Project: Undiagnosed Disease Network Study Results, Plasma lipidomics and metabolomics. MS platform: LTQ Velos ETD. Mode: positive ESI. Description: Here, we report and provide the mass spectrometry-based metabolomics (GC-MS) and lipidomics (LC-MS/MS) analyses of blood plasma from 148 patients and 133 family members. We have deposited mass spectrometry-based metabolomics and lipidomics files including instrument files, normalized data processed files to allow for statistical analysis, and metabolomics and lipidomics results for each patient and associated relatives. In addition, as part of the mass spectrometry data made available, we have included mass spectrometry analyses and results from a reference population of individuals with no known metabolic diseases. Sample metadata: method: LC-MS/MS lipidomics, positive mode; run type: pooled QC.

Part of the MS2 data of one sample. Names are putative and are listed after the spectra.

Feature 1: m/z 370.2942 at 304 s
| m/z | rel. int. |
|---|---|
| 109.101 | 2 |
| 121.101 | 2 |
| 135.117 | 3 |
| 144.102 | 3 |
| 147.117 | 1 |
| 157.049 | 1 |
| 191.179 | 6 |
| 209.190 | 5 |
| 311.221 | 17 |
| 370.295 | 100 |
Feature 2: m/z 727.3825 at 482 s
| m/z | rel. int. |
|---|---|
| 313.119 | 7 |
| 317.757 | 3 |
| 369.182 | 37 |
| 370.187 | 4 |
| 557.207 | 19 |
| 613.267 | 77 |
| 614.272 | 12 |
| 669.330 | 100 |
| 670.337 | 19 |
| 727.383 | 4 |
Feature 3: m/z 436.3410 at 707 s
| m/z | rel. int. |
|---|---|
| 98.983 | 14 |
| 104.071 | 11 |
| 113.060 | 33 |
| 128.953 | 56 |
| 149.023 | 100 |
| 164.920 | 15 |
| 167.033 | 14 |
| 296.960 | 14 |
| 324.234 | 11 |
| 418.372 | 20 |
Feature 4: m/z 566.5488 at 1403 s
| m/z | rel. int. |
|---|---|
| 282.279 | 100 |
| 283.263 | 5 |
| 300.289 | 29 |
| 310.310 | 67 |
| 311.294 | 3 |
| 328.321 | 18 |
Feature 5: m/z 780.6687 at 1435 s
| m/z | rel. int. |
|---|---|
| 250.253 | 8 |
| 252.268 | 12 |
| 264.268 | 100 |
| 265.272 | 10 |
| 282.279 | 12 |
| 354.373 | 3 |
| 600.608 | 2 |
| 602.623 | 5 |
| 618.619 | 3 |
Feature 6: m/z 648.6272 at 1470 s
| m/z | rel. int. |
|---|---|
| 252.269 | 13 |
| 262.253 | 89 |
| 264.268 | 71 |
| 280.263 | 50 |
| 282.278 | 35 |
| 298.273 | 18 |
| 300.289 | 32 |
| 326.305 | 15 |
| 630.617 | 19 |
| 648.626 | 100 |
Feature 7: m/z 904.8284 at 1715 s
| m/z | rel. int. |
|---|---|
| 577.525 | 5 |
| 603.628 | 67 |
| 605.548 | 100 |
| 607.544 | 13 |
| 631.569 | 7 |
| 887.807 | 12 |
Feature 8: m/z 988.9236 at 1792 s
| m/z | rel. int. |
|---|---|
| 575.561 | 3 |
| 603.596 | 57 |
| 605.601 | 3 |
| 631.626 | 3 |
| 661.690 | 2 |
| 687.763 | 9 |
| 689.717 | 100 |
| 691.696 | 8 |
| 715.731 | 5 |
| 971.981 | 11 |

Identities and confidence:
1 (370.2942): The ion is C21H40NO4+.
Peak assignments: 109.101 C8H13+; 121.101 C9H13+; 135.117 C10H15+; 144.102 C7H14NO2+; 147.117 C11H15+; 157.049 C7H9O4+; 191.179 C14H23+; 209.190 C14H25O+; 311.221 C18H31O4+ loss of C3H9N; 370.295 precursor
2 (727.3825): Formula C38H47FN10O4 ([M+H]+), rings plus double bonds: 20. No structure assigned.
Peak assignments: 557.207 C28H26FN8O4+; 613.267 C32H34FN8O4+; 669.330 C36H42FN8O4+ loss of C2H6N2; 670.337 C36H43FN8O4+•; 727.383 precursor
3 (436.3410): The ion is C26H46NO4+. Class: Benzene and substituted derivatives.
Chance of each structure for C26H42O4 [M+NH4]+: 10% Dinonyl phthalate, CCCCCCCCCOC(=O)c1ccccc1C(=O)OCCCCCCCCC; 5% bis(2-ethylheptyl) benzene-1,2-dicarboxylate, CCCCCC(CC)COC(=O)c1ccccc1C(=O)OCC(CC)CCCCC; 5% 2-octadecoxycarbonylbenzoic acid, CCCCCCCCCCCCCCCCCCOC(=O)c1ccccc1C(=O)O; 4% Octyl decyl phthalate, CCCCCCCCCCOC(=O)c1ccccc1C(=O)OCCCCCCCC; 76% not listed
Peak assignments: 113.060 C6H9O2+; 149.023 C8H5O3+; 167.033 C8H7O4+
4 (566.5488): Likely formula C36H71NO3 ([M+H]+, ion C36H72NO3+).
Chance of each structure for C36H71NO3 [M+H]+: 6% N-hexadecanoyl-N-(2-hydroxyethyl)octadecanamide, CCCCCCCCCCCCCCCCCC(=O)N(CCO)C(=O)CCCCCCCCCCCCCCC; 3% CCCCCCCCCCCCCCCCCC(=O)NCCOC(=O)CCCCCCCCCCCCCCC (in silico); 3% CCCCCCCCCCCCCCCCCC(=O)OCCNC(=O)CCCCCCCCCCCCCCC (in silico); 88% not listed
Peak assignments: 282.279 C18H36NO+; 283.263 C18H35O2+; 300.289 C18H38NO2+; 310.310 C20H40NO+; 328.321 C20H42NO2+
5 (780.6687): The ion is C47H90NO7+.
Peak assignments: 250.253 C17H32N+; 252.268 C17H34N+; 264.268 C18H34N+; 282.279 C18H36NO+; 602.623 C41H80NO+
6 (648.6272): [M+H]+ of Cer 42:2;O2, C42H81NO3 (rule-based lipid annotation). Only the total of carbons and double bonds is known.
Peak assignments: 262.253 C18H32N+; 264.268 C18H34N+; 280.263 C18H34NO+; 282.278 C18H36NO+; 298.273 C18H36NO2+; 300.289 C18H38NO2+; 326.305 C20H40NO2+; 630.617 C42H80NO2+ loss of H2O; 648.626 precursor
7 (904.8284): The ion is C57H110NO6+.
Peak assignments: 605.548 C39H73O4+; 887.807 C57H107O6+ loss of NH3
8 (988.9236): The ion is C63H122NO6+. Class: Glycerolipids.
Peak assignments: 689.717 C47H93O2+; 691.696 C46H91O3+; 715.731 C49H95O2+
